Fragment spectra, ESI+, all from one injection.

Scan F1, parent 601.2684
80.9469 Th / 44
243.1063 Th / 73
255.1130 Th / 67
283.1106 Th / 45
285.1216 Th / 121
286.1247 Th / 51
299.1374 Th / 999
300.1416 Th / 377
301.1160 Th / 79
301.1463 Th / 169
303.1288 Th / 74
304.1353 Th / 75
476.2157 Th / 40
Ion C33H37N4O7+, likely [M+H]+ of C33H36N4O7; structure open. Retention time: 323 s.
Peak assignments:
  m/z 304.1353 C13H22NO7+
  m/z 283.1106 C21H15O+
  m/z 243.1063 C9H15N4O4+

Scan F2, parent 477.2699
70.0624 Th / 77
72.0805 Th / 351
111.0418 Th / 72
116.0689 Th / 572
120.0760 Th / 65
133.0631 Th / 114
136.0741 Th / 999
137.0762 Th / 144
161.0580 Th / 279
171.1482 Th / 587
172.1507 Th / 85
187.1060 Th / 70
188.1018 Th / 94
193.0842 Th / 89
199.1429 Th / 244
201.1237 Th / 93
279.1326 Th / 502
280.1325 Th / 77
Ion C24H37N4O6+, likely [M+H]+ of C24H36N4O6; structure open. Retention time: 193 s.
Peak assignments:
  m/z 279.1326 C14H19N2O4+
  m/z 199.1429 C10H19N2O2+
  m/z 193.0842 C11H13O3+
  m/z 188.1018 C7H14N3O3+
  m/z 187.1060 C8H15N2O3+
  m/z 171.1482 C9H19N2O+
  m/z 161.0580 C10H9O2+
  m/z 136.0741 C8H10NO+
  m/z 133.0631 C9H9O+
  m/z 120.0760 C3H10N3O2+
  m/z 116.0689 C5H10NO2+
  m/z 111.0418 C6H7O2+
  m/z 72.0805 C4H10N+
Ranked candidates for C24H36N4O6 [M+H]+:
  CC(C)C(N)C(=O)NC(C(=O)NC(Cc1ccc(O)cc1)C(=O)N1CCCC1C(=O)O)C(C)C (in silico): 22%
  other: 78%

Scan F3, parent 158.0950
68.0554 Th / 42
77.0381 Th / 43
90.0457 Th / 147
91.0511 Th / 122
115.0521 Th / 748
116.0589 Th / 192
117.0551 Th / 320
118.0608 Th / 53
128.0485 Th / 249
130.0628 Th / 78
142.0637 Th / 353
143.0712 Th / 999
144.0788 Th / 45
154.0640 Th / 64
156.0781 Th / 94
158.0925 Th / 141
Composition C11H12N+; not identified further. Possibly formed in the source. Retention time: 181 s.
Peak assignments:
  m/z 144.0788 C10H10N+ (CH2 lost)
  m/z 142.0637 C10H8N+ (CH4 lost)
  m/z 130.0628 C9H8N+ (C2H4 lost)
  m/z 128.0485 C9H6N+ (C2H6 lost)
  m/z 115.0521 C9H7+ (C2H5N lost)
  m/z 77.0381 C6H5+ (C5H7N lost)

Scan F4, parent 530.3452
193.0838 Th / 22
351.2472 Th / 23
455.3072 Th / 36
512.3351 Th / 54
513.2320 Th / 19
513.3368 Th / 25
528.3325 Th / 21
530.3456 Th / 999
Ion C29H49NNaO6+, likely [M+Na]+ of C29H49NO6; structure open. Likely class: Steroids and steroid derivatives. Another ion of the same compound would help confirm this. Retention time: 347 s.
Peak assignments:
  m/z 530.3456 C29H49NNaO6+ precursor
  m/z 512.3351 C29H47NNaO5+ (H2O lost)
  m/z 455.3072 C27H44NaO4+ (C2H5NO2 lost)
  m/z 193.0838 C11H13O3+

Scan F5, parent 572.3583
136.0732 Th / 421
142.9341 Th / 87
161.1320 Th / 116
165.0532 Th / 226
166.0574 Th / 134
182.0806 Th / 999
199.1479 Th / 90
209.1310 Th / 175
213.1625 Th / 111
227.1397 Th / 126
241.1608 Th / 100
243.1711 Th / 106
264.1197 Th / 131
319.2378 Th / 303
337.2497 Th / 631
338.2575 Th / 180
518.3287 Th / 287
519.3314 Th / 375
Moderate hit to Tyr-CA, C1(C(C)CCC(=O)NC(Cc2ccc(O)cc2)C(=O)O)CCC2C3C(O)CC4CC(O)CCC4(C)C3CC(O)C12C; C33H49NO7 as [M+H]+. The formula is firmer than the structure. Retention time: 316 s.
Peak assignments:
  m/z 519.3314 C30H47O7+ (C3H3N lost)
  m/z 337.2497 C24H33O+
  m/z 264.1197 C14H18NO4+
  m/z 243.1711 C17H23O+
  m/z 227.1397 C16H19O+
  m/z 213.1625 C16H21+
  m/z 209.1310 C16H17+
  m/z 199.1479 C15H19+
  m/z 182.0806 C9H12NO3+
  m/z 165.0532 C9H9O3+
  m/z 161.1320 C12H17+
  m/z 136.0732 C8H10NO+

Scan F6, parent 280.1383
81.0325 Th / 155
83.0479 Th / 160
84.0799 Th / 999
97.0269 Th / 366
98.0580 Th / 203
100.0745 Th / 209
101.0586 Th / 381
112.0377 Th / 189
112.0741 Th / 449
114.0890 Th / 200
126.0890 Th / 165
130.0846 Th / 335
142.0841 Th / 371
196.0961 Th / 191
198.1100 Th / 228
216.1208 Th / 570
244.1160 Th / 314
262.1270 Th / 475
Ion C11H22NO7+, likely [M+H]+ of C11H21NO7; structure open. Retention time: 16 s.
Peak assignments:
  m/z 262.1270 C11H20NO6+ (H2O lost)
  m/z 244.1160 C11H18NO5+ (2 H2O lost)
  m/z 216.1208 C10H18NO4+ (CH2O2 + H2O lost)
  m/z 198.1100 C10H16NO3+ (CH6O4 lost)
  m/z 196.0961 C10H14NO3+ (CH8O4 lost)
  m/z 142.0841 C7H12NO2+
  m/z 130.0846 C6H12NO2+
  m/z 126.0890 C7H12NO+
  m/z 114.0890 C6H12NO+
  m/z 112.0741 C6H10NO+
  m/z 112.0377 C5H6NO2+
  m/z 101.0586 C5H9O2+
  m/z 100.0745 C5H10NO+
  m/z 98.0580 C5H8NO+
  m/z 97.0269 C5H5O2+
  m/z 84.0799 C5H10N+
  m/z 83.0479 C5H7O+
  m/z 81.0325 C5H5O+
Ranked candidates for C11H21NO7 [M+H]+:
  N-(1-deoxy-fructopyranos-1-yl)-valine betaine, CC(C)C(NCC1(O)OCC(O)C(O)C1O)C(=O)O: 10%
  N-(1-Deoxy-1-fructosyl)valine, CC(C)C(NCC1(O)OC(CO)C(O)C1O)C(=O)O: 9%
  CC(C)C(NCC(=O)C(O)C(O)C(O)CO)C(=O)O: 4%
  other: 77%

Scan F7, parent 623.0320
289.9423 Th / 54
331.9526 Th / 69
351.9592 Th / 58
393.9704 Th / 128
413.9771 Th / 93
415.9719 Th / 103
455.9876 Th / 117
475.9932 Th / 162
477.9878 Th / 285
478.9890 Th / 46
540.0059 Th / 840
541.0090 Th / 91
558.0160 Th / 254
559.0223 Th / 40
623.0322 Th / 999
Not annotated. Retention time: 68 s.

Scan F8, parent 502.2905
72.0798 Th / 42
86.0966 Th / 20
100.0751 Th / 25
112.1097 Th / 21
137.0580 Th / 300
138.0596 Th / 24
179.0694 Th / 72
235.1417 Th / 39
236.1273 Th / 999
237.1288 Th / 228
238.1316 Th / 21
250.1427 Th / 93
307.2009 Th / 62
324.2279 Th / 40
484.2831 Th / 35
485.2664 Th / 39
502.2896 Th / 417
Ion C27H40N3O6+, likely [M+H]+ of C27H39N3O6; structure open. Likely class: Phenols. Retention time: 213 s.
Peak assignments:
  m/z 502.2896 C27H40N3O6+ precursor
  m/z 250.1427 C14H20NO3+
  m/z 236.1273 C13H18NO3+
  m/z 179.0694 C10H11O3+
  m/z 137.0580 C8H9O2+
  m/z 72.0798 C4H10N+
Ranked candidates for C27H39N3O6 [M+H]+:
  COc1cc(CCC(=O)NCCCCNCCCNC(=O)CCc2ccc(O)c(OC)c2)ccc1O (in silico): 16%
  COc1ccc(CCC(=O)NCCCCNCCCNC(=O)CCc2ccc(OC)c(O)c2)cc1O (in silico): 3%
  other: 81%

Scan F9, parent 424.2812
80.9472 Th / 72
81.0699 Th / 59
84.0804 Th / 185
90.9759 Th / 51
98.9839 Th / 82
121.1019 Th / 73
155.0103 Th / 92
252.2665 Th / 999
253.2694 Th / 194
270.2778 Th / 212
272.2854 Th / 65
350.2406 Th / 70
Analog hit: LPE O-16:1 | [M+H]+ | delta -14.0157 | -CH2. Ion C20H43NO6P+, neutral C20H42NO6P. Suggests one CH2 fewer (demethylated form or lower homolog). The link is tentative. Retention time: 390 s.
Peak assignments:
  m/z 350.2406 C17H37NO4P+ (C3H6O2 lost)
  m/z 270.2778 C17H36NO+
  m/z 252.2665 C17H34N+
  m/z 98.9839 H4O4P+
  m/z 84.0804 C5H10N+
  m/z 81.0699 C6H9+

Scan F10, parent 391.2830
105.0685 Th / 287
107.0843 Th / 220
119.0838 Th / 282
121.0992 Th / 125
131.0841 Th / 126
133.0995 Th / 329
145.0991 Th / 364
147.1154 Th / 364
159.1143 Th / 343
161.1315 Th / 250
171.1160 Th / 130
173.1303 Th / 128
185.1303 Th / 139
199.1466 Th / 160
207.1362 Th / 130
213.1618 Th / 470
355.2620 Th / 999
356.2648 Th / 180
Ion C24H39O4+, likely [M+H]+ of C24H38O4; structure open. Retention time: 328 s.
Peak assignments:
  m/z 355.2620 C24H35O2+ (2 H2O lost)
  m/z 213.1618 C16H21+
  m/z 207.1362 C13H19O2+
  m/z 199.1466 C15H19+
  m/z 185.1303 C14H17+
  m/z 173.1303 C13H17+
  m/z 171.1160 C13H15+
  m/z 161.1315 C12H17+
  m/z 159.1143 C12H15+
  m/z 147.1154 C11H15+
  m/z 145.0991 C11H13+
  m/z 133.0995 C10H13+
  m/z 131.0841 C10H11+
  m/z 121.0992 C9H13+
  m/z 119.0838 C9H11+
  m/z 107.0843 C8H11+
  m/z 105.0685 C8H9+
Ranked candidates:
  CC(CCC(=O)O)C1CCC2C3CC(=O)C4CC(O)CCC4(C)C3CCC12C as [M+H]+: 16%
  3beta,7beta-Dihydroxychol-5-en-24-oic Acid, CC(CCC(=O)O)C1CCC2C3C(O)C=C4CC(O)CCC4(C)C3CCC12C as [M+H]+: 6%
  Muricholic acid, CC(CCC(=O)O)C1CCC2C3C(O)C(O)C4CC(O)CCC4(C)C3CCC12C as [M+H-H2O]+: 4%
  12alpha-hydroxy-3-oxo-5beta-cholan-24-oate, CC(CCC(=O)O)C1CCC2C3CCC4CC(=O)CCC4(C)C3CC(O)C12C as [M+H]+: 4%
  other: 70%

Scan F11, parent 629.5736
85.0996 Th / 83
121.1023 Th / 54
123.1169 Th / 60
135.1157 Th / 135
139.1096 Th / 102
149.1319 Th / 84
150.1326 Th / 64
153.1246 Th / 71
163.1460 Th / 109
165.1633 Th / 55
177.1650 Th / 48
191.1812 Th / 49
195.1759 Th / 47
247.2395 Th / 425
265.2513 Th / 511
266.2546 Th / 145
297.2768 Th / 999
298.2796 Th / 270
Composition C38H77O6+; not identified further. Retention time: 514 s.
Peak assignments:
  m/z 297.2768 C19H37O2+
  m/z 265.2513 C18H33O+
  m/z 247.2395 C18H31+
  m/z 165.1633 C12H21+
  m/z 163.1460 C12H19+
  m/z 153.1246 C10H17O+
  m/z 149.1319 C11H17+
  m/z 139.1096 C9H15O+
  m/z 135.1157 C10H15+
  m/z 123.1169 C9H15+
  m/z 85.0996 C6H13+

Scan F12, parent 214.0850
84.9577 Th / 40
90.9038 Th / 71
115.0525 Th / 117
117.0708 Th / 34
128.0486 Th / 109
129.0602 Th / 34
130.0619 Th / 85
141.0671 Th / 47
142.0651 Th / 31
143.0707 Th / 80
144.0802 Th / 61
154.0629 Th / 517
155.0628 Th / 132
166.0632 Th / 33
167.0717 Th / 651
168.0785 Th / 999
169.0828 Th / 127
Ion C13H12NO2+, likely [M+H]+ of C13H11NO2; structure open. Retention time: 181 s.
Peak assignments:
  m/z 168.0785 C12H10N+ (CH2O2 lost)
  m/z 154.0629 C11H8N+ (C2H4O2 lost)
  m/z 144.0802 C10H10N+ (C3H2O2 lost)
  m/z 141.0671 C11H9+ (C2H3NO2 lost)
  m/z 130.0619 C9H8N+ (C4H4O2 lost)
  m/z 128.0486 C9H6N+ (C4H6O2 lost)
  m/z 115.0525 C9H7+ (C4H5NO2 lost)
Ranked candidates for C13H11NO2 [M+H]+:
  5-(1H-indol-3-yl)penta-2,4-dienoic acid, O=C(O)C=CC=Cc1c[nH]c2ccccc12: 7%
  2-(3H-pyrrolo[1,2-a]indol-3-yl)acetic acid, O=C(O)CC1C=Cn2c1cc1ccccc12: 5%
  other: 88%

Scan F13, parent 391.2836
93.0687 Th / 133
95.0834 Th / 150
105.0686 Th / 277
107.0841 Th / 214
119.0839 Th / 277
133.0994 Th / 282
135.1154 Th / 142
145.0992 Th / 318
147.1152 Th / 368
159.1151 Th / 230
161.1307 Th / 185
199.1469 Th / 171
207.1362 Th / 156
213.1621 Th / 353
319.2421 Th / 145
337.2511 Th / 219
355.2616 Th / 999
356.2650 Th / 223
Composition C24H39O4+; not identified further. Retention time: 289 s.
Peak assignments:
  m/z 355.2616 C24H35O2+ (2 H2O lost)
  m/z 337.2511 C24H33O+ (3 H2O lost)
  m/z 319.2421 C24H31+ (H8O4 lost)
  m/z 213.1621 C16H21+
  m/z 207.1362 C13H19O2+
  m/z 199.1469 C15H19+
  m/z 161.1307 C12H17+
  m/z 159.1151 C12H15+
  m/z 147.1152 C11H15+
  m/z 145.0992 C11H13+
  m/z 135.1154 C10H15+
  m/z 133.0994 C10H13+
  m/z 119.0839 C9H11+
  m/z 107.0841 C8H11+
  m/z 105.0686 C8H9+
  m/z 95.0834 C7H11+
  m/z 93.0687 C7H9+

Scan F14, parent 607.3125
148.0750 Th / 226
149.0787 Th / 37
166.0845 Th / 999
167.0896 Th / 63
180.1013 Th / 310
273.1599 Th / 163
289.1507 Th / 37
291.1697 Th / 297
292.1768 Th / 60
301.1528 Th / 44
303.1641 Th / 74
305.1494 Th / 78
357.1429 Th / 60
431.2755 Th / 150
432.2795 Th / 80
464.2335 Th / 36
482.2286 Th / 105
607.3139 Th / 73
Ion C33H43N4O7+, likely [M+H]+ of C33H42N4O7; structure open. Retention time: 302 s.
Peak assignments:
  m/z 432.2795 C24H38N3O4+
  m/z 431.2755 C27H35N4O+
  m/z 292.1768 C19H22N3+
  m/z 180.1013 C10H14NO2+
  m/z 166.0845 C9H12NO2+
  m/z 148.0750 C9H10NO+

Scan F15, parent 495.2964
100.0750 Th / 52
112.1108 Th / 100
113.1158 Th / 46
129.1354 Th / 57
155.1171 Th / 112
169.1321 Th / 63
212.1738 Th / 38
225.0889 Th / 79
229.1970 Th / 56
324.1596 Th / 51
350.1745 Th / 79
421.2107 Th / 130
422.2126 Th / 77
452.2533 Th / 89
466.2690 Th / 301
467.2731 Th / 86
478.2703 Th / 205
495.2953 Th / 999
Ion C28H39N4O4+, likely [M+H]+ of C28H38N4O4; structure open. Retention time: 191 s.
Peak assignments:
  m/z 495.2953 C28H39N4O4+ precursor
  m/z 478.2703 C28H36N3O4+ (NH3 lost)
  m/z 466.2690 C27H36N3O4+ (CH3N lost)
  m/z 452.2533 C26H34N3O4+ (C2H5N lost)
  m/z 421.2107 C25H29N2O4+ (C3H10N2 lost)
  m/z 324.1596 C20H22NO3+
  m/z 225.0889 C15H13O2+
  m/z 212.1738 C11H22N3O+
  m/z 169.1321 C9H17N2O+
  m/z 155.1171 C8H15N2O+
  m/z 129.1354 C7H17N2+
  m/z 112.1108 C7H14N+
  m/z 100.0750 C5H10NO+
Ranked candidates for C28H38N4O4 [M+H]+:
  O=C1CC2NCCCNCCCCN(CCCN1)C(=O)CCc1ccc(O)c(c1)Oc1ccc2cc1 (in silico): 14%
  O=C1CC2NCCCNCCCCN(CCCN1)C(=O)C(Cc1ccc(O)cc1)c1cc2ccc1O (in silico): 3%
  other: 83%

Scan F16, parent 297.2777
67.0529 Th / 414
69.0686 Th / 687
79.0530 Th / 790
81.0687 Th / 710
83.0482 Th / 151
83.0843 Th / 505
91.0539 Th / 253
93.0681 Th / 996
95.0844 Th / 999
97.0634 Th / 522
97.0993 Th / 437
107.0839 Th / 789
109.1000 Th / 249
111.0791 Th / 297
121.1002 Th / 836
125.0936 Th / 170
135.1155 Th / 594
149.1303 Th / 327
Level 3: C19H36O2 | [M+H]+ | FA 18:1 methyl ester or isomer. Alternative with the same formula: Lactobacillic acid. Possibly an in-source product of F11. Retention time: 513 s.
Peak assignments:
  m/z 149.1303 C11H17+
  m/z 135.1155 C10H15+
  m/z 125.0936 C8H13O+
  m/z 121.1002 C9H13+
  m/z 111.0791 C7H11O+
  m/z 109.1000 C8H13+
  m/z 107.0839 C8H11+
  m/z 97.0993 C7H13+
  m/z 97.0634 C6H9O+
  m/z 95.0844 C7H11+
  m/z 93.0681 C7H9+
  m/z 91.0539 C7H7+
  m/z 83.0843 C6H11+
  m/z 81.0687 C6H9+
  m/z 79.0530 C6H7+
  m/z 69.0686 C5H9+
  m/z 67.0529 C5H7+

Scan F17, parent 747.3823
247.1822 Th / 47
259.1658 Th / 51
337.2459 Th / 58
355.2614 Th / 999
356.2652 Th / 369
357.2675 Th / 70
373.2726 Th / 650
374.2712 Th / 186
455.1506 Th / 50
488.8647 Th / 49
Ion C36H59O16+, likely [M+H]+ of C36H58O16; structure open. Retention time: 284 s.
Peak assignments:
  m/z 373.2726 C24H37O3+
  m/z 355.2614 C24H35O2+
  m/z 337.2459 C24H33O+
  m/z 259.1658 C17H23O2+
Ranked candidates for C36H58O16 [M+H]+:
  CC(CCC(=O)O)C1CCC2C3C(O)CC4CC(OC5OC(C(=O)O)C(OC6OC(CO)C(O)C(O)C6O)C(O)C5O)CCC4(C)C3CC(O)C12C (in silico): 9%
  CC(CCC(=O)O)C1CCC2C3C(O)CC4CC(OC5OC(C(=O)O)C(O)C(OC6OC(CO)C(O)C(O)C6O)C5O)CCC4(C)C3CC(O)C12C (in silico): 7%
  other: 84%

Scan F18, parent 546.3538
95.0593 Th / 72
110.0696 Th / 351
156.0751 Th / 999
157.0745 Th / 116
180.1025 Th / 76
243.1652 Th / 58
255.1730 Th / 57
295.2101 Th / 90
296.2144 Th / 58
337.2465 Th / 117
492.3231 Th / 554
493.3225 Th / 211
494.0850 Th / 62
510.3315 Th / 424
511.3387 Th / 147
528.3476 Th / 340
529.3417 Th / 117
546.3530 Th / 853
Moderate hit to His-CA, CC(CCC(=O)NC(Cc1c[nH]cn1)C(=O)O)C1CCC2C3C(O)CC4CC(O)CCC4(C)C3CC(O)C12C; C30H47N3O6 as [M+H]+. The formula is firmer than the structure. The spectrum does not separate it from His-bMCA (CC(CCC(=O)NC(Cc1c[nH]cn1)C(=O)O)C1CCC2C3C(O)C(O)C4CC(O)CCC4(C)C3CCC12C). Retention time: 271 s.
Peak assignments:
  m/z 546.3530 C30H48N3O6+ precursor
  m/z 510.3315 C30H44N3O4+ (2 H2O lost)
  m/z 493.3225 C27H45N2O6+ (C3H3N lost)
  m/z 492.3231 C28H46NO6+ (C2H2N2 lost)
  m/z 295.2101 C14H31O6+
  m/z 157.0745 C10H9N2+
  m/z 156.0751 C6H10N3O2+
  m/z 110.0696 C5H8N3+

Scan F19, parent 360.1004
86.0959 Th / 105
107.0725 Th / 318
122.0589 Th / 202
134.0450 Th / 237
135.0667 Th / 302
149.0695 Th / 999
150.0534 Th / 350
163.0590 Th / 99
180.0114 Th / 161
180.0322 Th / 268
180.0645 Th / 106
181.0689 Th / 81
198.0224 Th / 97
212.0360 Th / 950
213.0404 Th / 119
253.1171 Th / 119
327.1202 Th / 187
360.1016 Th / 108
C17H17N3O4S, [M+H]+: Omeprazole sulfide 5-carboxylic acid or an isomer (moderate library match). S(Cc1ncc(C(=O)O)c(OC)c1C)c1nc2cc(OC)ccc2[nH]1. Retention time: 208 s.
Peak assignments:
  m/z 360.1016 C17H18N3O4S+ precursor
  m/z 212.0360 C9H10NO3S+
  m/z 180.0645 C9H10NO3+
  m/z 150.0534 C8H8NO2+
  m/z 149.0695 C8H9N2O+
  m/z 134.0450 C4H8NO4+
  m/z 122.0589 C7H8NO+

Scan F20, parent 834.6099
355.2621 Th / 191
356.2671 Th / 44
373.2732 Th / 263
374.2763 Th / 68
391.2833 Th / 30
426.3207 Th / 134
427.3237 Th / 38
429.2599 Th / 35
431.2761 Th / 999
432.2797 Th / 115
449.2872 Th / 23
Composition C48H84NO10+; not identified further. Retention time: 326 s.
Peak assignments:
  m/z 431.2761 C26H39O5+
  m/z 426.3207 C24H44NO5+
  m/z 355.2621 C24H35O2+

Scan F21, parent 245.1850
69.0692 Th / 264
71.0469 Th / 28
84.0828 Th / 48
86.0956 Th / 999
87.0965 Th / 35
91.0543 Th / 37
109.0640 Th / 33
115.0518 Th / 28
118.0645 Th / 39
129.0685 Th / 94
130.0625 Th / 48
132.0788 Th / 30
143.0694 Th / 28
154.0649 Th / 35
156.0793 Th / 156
Ion C12H25N2O3+, likely [M+H]+ of C12H24N2O3; structure open. Retention time: 171 s.
Peak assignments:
  m/z 130.0625 C9H8N+
  m/z 129.0685 C10H9+
  m/z 86.0956 C5H12N+
  m/z 69.0692 C5H9+

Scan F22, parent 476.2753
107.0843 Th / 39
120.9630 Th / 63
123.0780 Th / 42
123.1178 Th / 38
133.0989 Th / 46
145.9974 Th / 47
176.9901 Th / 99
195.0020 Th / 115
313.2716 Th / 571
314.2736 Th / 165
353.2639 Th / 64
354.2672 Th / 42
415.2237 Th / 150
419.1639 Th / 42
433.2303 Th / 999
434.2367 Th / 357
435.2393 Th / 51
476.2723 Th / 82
[M+Na]+ of C21H44NO7P. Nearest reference: LPE 16:0; the fit is partial. The spectrum gives chain length, not branching or attachment site. Retention time: 397 s.
Peak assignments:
  m/z 476.2723 C21H44NNaO7P+ precursor
  m/z 433.2303 C19H39NaO7P+ (C2H5N lost)
  m/z 353.2639 C19H38NaO4+
  m/z 313.2716 C19H37O3+
  m/z 176.9901 C3H7NaO5P+

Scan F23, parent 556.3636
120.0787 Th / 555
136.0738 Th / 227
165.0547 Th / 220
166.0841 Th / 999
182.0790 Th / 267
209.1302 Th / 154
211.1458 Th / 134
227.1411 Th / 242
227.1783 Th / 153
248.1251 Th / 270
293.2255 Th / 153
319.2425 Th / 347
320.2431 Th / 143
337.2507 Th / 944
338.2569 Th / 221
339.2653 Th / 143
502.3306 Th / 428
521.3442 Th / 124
Tentative: Phe-CA (C33H49NO6, [M+H]+), CC(CCC(=O)NC(Cc1ccccc1)C(=O)O)C1CCC2C3C(O)CC4CC(O)CCC4(C)C3CC(O)C12C, or a close isomer. Retention time: 348 s.
Peak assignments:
  m/z 502.3306 C33H44NO3+ (3 H2O lost)
  m/z 337.2507 C24H33O+
  m/z 319.2425 C17H35O5+
  m/z 293.2255 C22H29+
  m/z 248.1251 C14H18NO3+
  m/z 227.1783 C17H23+
  m/z 227.1411 C16H19O+
  m/z 211.1458 C16H19+
  m/z 209.1302 C16H17+
  m/z 166.0841 C9H12NO2+
  m/z 120.0787 C8H10N+

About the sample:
Sample origin: Homo sapiens
Instrument: maXis
Study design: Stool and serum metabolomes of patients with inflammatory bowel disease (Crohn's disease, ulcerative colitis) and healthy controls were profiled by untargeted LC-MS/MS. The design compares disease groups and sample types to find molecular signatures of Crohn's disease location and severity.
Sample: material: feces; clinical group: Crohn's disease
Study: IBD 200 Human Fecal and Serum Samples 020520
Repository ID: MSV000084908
